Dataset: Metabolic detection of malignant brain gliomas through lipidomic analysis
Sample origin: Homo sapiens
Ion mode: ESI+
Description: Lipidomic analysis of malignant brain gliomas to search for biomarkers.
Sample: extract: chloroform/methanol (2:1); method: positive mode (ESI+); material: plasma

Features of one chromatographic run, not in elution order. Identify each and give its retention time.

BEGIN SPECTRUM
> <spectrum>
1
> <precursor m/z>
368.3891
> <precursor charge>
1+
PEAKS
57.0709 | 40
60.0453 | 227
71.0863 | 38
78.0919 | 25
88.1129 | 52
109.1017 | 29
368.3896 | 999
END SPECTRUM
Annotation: Ion C24H50NO+, likely [M+H]+ of C24H49NO; structure open. (p = 0.74). Retention 7.8 min.
Candidates for C24H49NO [M+H]+, with the chance of each: 50% N-docosylacetamide, CCCCCCCCCCCCCCCCCCCCCCNC(C)=O | 50% other
Fragment ions: 368.3896 C24H50NO+ (precursor) | 109.1017 C8H13+ | 88.1129 C5H14N+ | 71.0863 C5H11+ | 60.0453 C2H6NO+ | 57.0709 C4H9+

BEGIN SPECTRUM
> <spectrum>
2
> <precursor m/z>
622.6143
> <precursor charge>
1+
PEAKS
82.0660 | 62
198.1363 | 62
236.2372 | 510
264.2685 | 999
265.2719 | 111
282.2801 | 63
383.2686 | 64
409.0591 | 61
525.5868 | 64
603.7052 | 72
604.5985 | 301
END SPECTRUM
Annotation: ceramide; Cer 40:1;O2; C40H79NO3; [M+H]+. Sum composition; the individual chains are not resolved. Retention 11.6 min.
Fragment ions: 282.2801 C18H36NO+ | 82.0660 C5H8N+

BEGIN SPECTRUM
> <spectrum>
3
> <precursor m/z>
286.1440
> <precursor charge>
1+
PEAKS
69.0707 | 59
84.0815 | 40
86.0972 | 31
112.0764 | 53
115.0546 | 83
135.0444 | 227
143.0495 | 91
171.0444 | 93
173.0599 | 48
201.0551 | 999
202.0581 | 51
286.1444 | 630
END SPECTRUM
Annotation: [M+H]+, C17H19NO3, O=C(C=CC=Cc1ccc2c(c1)OCO2)N1CCCCC1, Piperine [level 2]. Compound class: Alkaloids and derivatives. Retention 1.0 min.
Fragment ions: 286.1444 C17H20NO3+ (precursor) | 201.0551 C12H9O3+ (*C(=O)C=CC=Cc1ccc2c(c1)OCO2) | 173.0599 C11H9O2+ (*C=CC=Cc1ccc2c(c1)OCO2) | 171.0444 C11H7O2+ | 143.0495 C10H7O+ | 135.0444 C8H7O2+ | 115.0546 C9H7+ | 112.0764 C6H10NO+ (*C(=O)N1CCCCC1) | 86.0972 C5H12N+ (*N1CCCCC1) | 84.0815 C5H10N+ tetrahydropyridinium (piperidine type) | 69.0707 C5H9+

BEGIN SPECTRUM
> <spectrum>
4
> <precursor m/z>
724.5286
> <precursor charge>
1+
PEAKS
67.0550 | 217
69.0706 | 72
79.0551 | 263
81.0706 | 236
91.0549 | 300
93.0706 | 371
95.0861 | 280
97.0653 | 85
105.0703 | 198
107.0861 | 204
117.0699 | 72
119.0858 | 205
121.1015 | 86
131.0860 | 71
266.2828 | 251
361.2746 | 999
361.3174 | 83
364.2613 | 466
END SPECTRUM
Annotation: Composition C41H75NO7P+; not identified further. Likely class: Glycerophospholipids. (p = 1.00). Retention 8.8 min.
Fragment ions: 364.2613 C22H36O4+• | 361.2746 C23H37O3+ | 131.0860 C10H11+ | 121.1015 C9H13+ | 119.0858 C9H11+ | 117.0699 C9H9+ | 107.0861 C8H11+ | 105.0703 C8H9+ | 97.0653 C6H9O+ | 95.0861 C7H11+ | 93.0706 C7H9+ | 91.0549 C7H7+ | 81.0706 C6H9+ | 79.0551 C6H7+ | 69.0706 C5H9+ | 67.0550 C5H7+

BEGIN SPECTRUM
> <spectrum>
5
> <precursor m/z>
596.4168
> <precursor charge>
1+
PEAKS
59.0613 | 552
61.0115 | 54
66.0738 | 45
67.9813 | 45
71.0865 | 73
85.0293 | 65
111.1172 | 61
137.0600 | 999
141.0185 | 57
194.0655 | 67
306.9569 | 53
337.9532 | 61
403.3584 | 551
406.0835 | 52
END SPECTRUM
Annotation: Ion C33H58NO8+, likely [M+NH4]+ of C33H54O8; structure open. (p = 0.93). Retention 3.6 min.
Fragment ions: 403.3584 C27H47O2+ | 141.0185 C6H5O4+ | 137.0600 C8H9O2+ | 111.1172 C8H15+ | 85.0293 C4H5O2+ | 71.0865 C5H11+

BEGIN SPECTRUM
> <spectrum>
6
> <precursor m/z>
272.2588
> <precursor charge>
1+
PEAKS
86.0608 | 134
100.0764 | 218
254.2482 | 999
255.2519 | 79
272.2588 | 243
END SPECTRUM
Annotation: Ion C16H34NO2+, likely [M+H]+ of C16H33NO2; structure open. (p = 0.81). Retention 1.2 min.
Candidates for C16H33NO2 [M+H]+, with the chance of each: 11% CCCCCCCCCCCCN1CCOC(O)C1 (in silico) | 89% other
Fragment ions: 272.2588 C16H34NO2+ (precursor) | 254.2482 C16H32NO+ loss of H2O | 100.0764 C5H10NO+ | 86.0608 C4H8NO+

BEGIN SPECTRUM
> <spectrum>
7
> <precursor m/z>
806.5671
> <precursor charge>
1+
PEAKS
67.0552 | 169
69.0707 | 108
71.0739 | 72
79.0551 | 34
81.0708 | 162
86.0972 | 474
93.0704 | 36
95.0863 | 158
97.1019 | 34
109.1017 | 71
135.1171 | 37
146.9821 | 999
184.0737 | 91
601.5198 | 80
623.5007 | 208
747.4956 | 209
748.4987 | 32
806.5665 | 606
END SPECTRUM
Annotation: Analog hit: PC 36:2 | [M+Na]+ | delta -2.0157 | -H2. 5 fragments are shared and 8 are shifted. That gives C44H82NO8P ([M+Na]+). Treat the relationship as a lead only. Retention 8.0 min.
Fragment ions: 806.5665 C44H82NNaO8P+ (precursor) | 146.9821 C2H5NaO4P+ | 135.1171 C10H15+ | 109.1017 C8H13+ | 97.1019 C7H13+ | 95.0863 C7H11+ | 93.0704 C7H9+ | 86.0972 C5H12N+ | 81.0708 C6H9+ | 79.0551 C6H7+

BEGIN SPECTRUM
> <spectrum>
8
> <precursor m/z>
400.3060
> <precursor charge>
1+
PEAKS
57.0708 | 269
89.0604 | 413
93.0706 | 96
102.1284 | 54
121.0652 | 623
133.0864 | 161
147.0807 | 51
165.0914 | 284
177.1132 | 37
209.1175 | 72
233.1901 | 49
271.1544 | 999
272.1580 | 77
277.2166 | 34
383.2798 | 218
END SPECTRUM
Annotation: Composition C22H42NO5+; not identified further. Likely class: Benzene and substituted derivatives. (p = 1.00). Retention 1.3 min.
Fragment ions: 383.2798 C22H39O5+ loss of NH3 | 271.1544 C14H23O5+ | 209.1175 C12H17O3+ | 165.0914 C10H13O2+ | 147.0807 C10H11O+ | 121.0652 C8H9O+ | 93.0706 C7H9+ | 57.0708 C4H9+

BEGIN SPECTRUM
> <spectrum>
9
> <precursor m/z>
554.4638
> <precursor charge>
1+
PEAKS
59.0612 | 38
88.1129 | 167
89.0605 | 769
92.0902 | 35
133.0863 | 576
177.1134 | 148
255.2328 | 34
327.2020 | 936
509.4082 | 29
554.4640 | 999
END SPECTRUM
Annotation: Ion C29H64NO8+, likely [M+NH4]+ of C29H60O8; structure open. (p = 0.98). Retention 1.9 min.
Candidates for C29H60O8 [M+NH4]+, with the chance of each: 24% CCCCCCCCCCCCCCCOCCOCCOCCOCCOCCOCCOCCO | 6% CCCCCCCCCCCCCC(C)OCCOCCOCCOCCOCCOCCOCCO (in silico) | 70% other
Fragment ions: 554.4640 C29H64NO8+ (precursor) | 327.2020 C14H31O8+

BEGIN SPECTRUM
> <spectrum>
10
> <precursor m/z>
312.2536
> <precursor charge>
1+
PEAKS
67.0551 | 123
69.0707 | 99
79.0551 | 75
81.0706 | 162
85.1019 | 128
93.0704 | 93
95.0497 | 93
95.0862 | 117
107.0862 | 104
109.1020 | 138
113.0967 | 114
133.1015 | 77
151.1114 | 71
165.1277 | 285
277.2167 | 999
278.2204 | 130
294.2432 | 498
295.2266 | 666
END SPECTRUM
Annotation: Composition C18H34NO3+; not identified further. (p = 1.00). Retention 1.0 min.
Fragment ions: 294.2432 C18H32NO2+ loss of H2O | 277.2167 C18H29O2+ loss of H2O + NH3 | 165.1277 C11H17O+ | 133.1015 C10H13+ | 113.0967 C7H13O+ | 109.1020 C8H13+ | 107.0862 C8H11+ | 95.0862 C7H11+ | 95.0497 C6H7O+ | 93.0704 C7H9+ | 85.1019 C6H13+ | 81.0706 C6H9+ | 79.0551 C6H7+ | 69.0707 C5H9+ | 67.0551 C5H7+

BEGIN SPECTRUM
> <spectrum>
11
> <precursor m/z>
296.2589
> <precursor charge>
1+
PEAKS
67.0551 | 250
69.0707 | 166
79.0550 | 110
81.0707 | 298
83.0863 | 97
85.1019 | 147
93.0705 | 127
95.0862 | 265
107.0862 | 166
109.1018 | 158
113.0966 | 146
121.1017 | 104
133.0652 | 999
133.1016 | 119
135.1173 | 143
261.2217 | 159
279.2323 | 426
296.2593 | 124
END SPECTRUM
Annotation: Composition C18H34NO2+; not identified further. (p = 1.00). Retention 0.9 min.
Fragment ions: 296.2593 C18H34NO2+ (precursor) | 279.2323 C18H31O2+ loss of NH3 | 261.2217 C18H29O+ loss of H2O + NH3 | 135.1173 C10H15+ | 133.1016 C10H13+ | 133.0652 C9H9O+ | 121.1017 C9H13+ | 113.0966 C7H13O+ | 109.1018 C8H13+ | 107.0862 C8H11+ | 95.0862 C7H11+ | 93.0705 C7H9+ | 85.1019 C6H13+ | 83.0863 C6H11+ | 81.0707 C6H9+ | 79.0550 C6H7+ | 69.0707 C5H9+ | 67.0551 C5H7+

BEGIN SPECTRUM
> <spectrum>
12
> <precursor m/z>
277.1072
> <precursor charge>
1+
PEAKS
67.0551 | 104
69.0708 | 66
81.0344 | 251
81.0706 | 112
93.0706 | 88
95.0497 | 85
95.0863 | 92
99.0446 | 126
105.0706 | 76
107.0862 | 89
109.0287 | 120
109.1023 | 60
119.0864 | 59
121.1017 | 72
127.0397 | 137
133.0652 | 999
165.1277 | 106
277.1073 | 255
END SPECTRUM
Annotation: Composition C15H17O5+; not identified further. (p = 1.00). Retention 1.0 min.
Fragment ions: 277.1073 C15H17O5+ (precursor) | 133.0652 C9H9O+ | 127.0397 C6H7O3+ | 121.1017 C9H13+ | 119.0864 C9H11+ | 109.1023 C8H13+ | 109.0287 C6H5O2+ | 107.0862 C8H11+ | 105.0706 C8H9+ | 99.0446 C5H7O2+ | 95.0863 C7H11+ | 95.0497 C6H7O+ | 93.0706 C7H9+ | 81.0706 C6H9+ | 81.0344 C5H5O+ | 69.0708 C5H9+ | 67.0551 C5H7+

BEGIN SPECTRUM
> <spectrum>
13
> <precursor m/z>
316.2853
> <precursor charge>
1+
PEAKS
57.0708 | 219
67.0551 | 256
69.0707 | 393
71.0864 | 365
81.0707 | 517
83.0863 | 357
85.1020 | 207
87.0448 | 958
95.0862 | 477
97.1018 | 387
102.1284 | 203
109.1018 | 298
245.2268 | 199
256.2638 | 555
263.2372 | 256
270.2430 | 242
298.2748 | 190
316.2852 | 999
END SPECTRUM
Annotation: Composition C18H38NO3+; not identified further. (p = 1.00). Retention 1.1 min.
Fragment ions: 316.2852 C18H38NO3+ (precursor) | 298.2748 C18H36NO2+ loss of H2O | 256.2638 C16H34NO+ loss of C2H4O2 | 245.2268 C18H29+ loss of H9NO3 | 109.1018 C8H13+ | 97.1018 C7H13+ | 95.0862 C7H11+ | 87.0448 C4H7O2+ | 85.1020 C6H13+ | 83.0863 C6H11+ | 81.0707 C6H9+ | 71.0864 C5H11+ | 69.0707 C5H9+ | 67.0551 C5H7+ | 57.0708 C4H9+

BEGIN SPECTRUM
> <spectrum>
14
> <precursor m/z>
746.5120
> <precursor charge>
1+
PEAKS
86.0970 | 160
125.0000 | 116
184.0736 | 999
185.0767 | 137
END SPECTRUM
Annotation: Composition C41H74NNaO7P+; not identified further. Likely class: Glycerophospholipids. This ion alone may not settle the call. (p = 0.96). Retention 8.9 min.
Fragment ions: 86.0970 C5H12N+

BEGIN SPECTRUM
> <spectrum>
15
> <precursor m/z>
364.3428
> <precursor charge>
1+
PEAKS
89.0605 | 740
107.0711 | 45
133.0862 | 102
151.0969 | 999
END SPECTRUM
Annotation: Ion C20H46NO4+, likely [M+NH4]+ of C20H42O4; structure open. Likely class: Organooxygen compounds. (p = 0.95). Retention 2.5 min.
Candidates for C20H42O4 [M+NH4]+, with the chance of each: 59% 2-[2-(2-tetradecoxyethoxy)ethoxy]ethanol, CCCCCCCCCCCCCCOCCOCCOCCO | 41% other
Fragment ions: 151.0969 C6H15O4+ | 107.0711 C4H11O3+
